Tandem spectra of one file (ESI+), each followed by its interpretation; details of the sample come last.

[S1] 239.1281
59.0496[545] [C3H7O+]
73.0287[60] [C3H5O2+]
89.0598[329] [C4H9O2+]
105.0337[1000] [C7H5O+]
106.0369[91]
123.0807[49] [C8H11O+]
133.0863[140] [C6H13O3+]
163.0754[804] [C10H11O2+ (loss of C3H8O2)]
164.0788[118]
195.1235[73]
Result: Ion C13H19O4+, likely [M+H]+ of C13H18O4; structure open. RT 247 s.
Possible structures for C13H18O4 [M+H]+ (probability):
2-[2-(2-methoxyethoxy)ethoxy]-1-phenylethanone, COCCOCCOCC(=O)c1ccccc1: 0.14
1-(2-hydroxypropoxy)propan-2-yl benzoate, CC(O)COCC(C)OC(=O)c1ccccc1: 0.09
not listed: 0.77

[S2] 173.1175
67.0546[855] [C5H7+]
81.0700[99] [C6H9+ (loss of C3H8O3)]
100.1121[266]
109.1014[1000] [C8H13+ (loss of CH2O2 + H2O)]
110.1047[100]
119.0858[86] [C9H11+ (loss of 3 H2O)]
128.1436[116]
150.0145[87]
155.1070[73] [C9H15O2+ (loss of H2O)]
173.1174[74] [C9H17O3+ (precursor)]
Result: Ion C9H17O3+, likely [M+H]+ of C9H16O3; structure open. RT 251 s.

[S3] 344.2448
83.0856[166] [C6H11+]
89.0598[394]
95.0856[217] [C7H11+]
121.1014[234] [C9H13+]
133.0862[241]
240.2321[1000] [C15H30NO+]
241.2357[280]
263.2006[743] [C17H27O2+ (loss of CH7NO3)]
281.2109[218] [C17H29O3+ (loss of CH5NO2)]
291.1956[591] [C18H27O3+ (loss of 2 H2O + NH3)]
Result: Composition C18H34NO5+; not identified further. RT 254 s.

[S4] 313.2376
67.0546[634] [C5H7+]
71.0858[405] [C5H11+]
81.0701[585] [C6H9+]
95.0855[555] [C7H11+]
109.1013[1000] [C8H13+]
155.1068[408] [C9H15O2+]
163.0754[860] [C10H11O2+]
173.1176[674] [C9H17O3+]
277.2159[402] [C18H29O2+ (loss of 2 H2O)]
295.2269[464] [C18H31O3+ (loss of H2O)]
Result: Composition C18H33O4+; not identified further. RT 255 s.

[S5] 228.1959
67.0545[297] [C5H7+]
69.0702[225] [C5H9+]
81.0701[435] [C6H9+]
83.0857[410] [C6H11+]
95.0856[1000] [C7H11+]
97.1013[307] [C7H13+]
109.1014[642] [C8H13+]
133.1015[293] [C10H13+ (loss of C3H13NO2)]
175.1484[662] [C13H19+ (loss of 2 H2O + NH3)]
193.1592[292] [C13H21O+ (loss of H2O + NH3)]
Result: Composition C13H26NO2+; not identified further. RT 261 s.

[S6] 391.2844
147.1171[360] [C11H15+]
149.0235[302]
161.1325[372] [C12H17+]
215.1795[361] [C16H23+]
309.2577[601] [C23H33+ (loss of CH6O4)]
327.2683[736] [C23H35O+ (loss of CH2O2 + H2O)]
337.2526[411] [C24H33O+ (loss of 3 H2O)]
355.2632[1000] [C24H35O2+ (loss of 2 H2O)]
356.2665[288]
373.2737[548] [C24H37O3+ (loss of H2O)]
Result: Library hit: 12-Ketolithocholic acid; C24H38O4; [M+H]+; CC(CCC(=O)O)C1CCC2C3CCC4CC(O)CCC4(C)C3CC(=O)C12C. Regioisomers cannot be ruled out by MS2. RT 270 s.

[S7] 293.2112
67.0546[291] [C5H7+]
81.0700[275] [C6H9+]
90.9767[365]
93.0700[269] [C7H9+]
95.0492[266] [C6H7O+]
107.0493[324] [C7H7O+]
107.0856[373] [C8H11+]
149.0962[435] [C10H13O+]
275.2005[1000] [C18H27O2+ (loss of H2O)]
293.2110[384] [C18H29O3+ (precursor)]
Result: Composition C18H29O3+; not identified further. RT 272 s.

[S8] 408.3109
69.0702[437] [C5H9+]
83.0856[324] [C6H11+]
89.0597[1000]
111.1170[412] [C8H15+]
133.0862[324]
195.1232[691]
309.2573[409] [C23H33+ (loss of CH9NO4)]
327.2691[493] [C23H35O+ (loss of CH7NO3)]
355.2632[519] [C24H35O2+ (loss of 2 H2O + NH3)]
373.2737[696] [C24H37O3+ (loss of H2O + NH3)]
Result: Ion C24H42NO4+, likely [M+NH4]+ of C24H38O4; structure open. RT 272 s.

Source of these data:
Species: Homo sapiens
Instrument: Q Exactive
Study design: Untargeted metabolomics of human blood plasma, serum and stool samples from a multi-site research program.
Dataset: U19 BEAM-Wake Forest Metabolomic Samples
Tags: Serum, Plasma, Fecal
